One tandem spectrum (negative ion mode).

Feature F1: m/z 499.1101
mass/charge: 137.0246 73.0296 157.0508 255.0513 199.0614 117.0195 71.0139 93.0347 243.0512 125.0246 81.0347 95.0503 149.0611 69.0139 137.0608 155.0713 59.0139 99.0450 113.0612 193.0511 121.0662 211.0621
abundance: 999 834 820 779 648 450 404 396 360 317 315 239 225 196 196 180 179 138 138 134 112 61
ann: [C7H5O3-] [C3H5O2-] [C7H9O4-] [C11H11O7-] [C9H11O5-] [C4H5O4-] [C3H3O2-] [C6H5O-] [C10H11O7-] [C6H5O3-] [C5H5O-] [C6H7O-] [C9H9O2-] - [C8H9O2-] [C8H11O3-] [C2H3O2-] [C5H7O2-] [C6H9O2-] [C10H9O4-] [C8H9O-] [C10H11O5-]
Assignment: Tentative composition C21H23O14-. Confidence 0.66. Collision energy 27.5.

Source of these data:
Organism listed for the study: Platycodon grandiflorus
Mass spectrometer: Q Exactive
Study: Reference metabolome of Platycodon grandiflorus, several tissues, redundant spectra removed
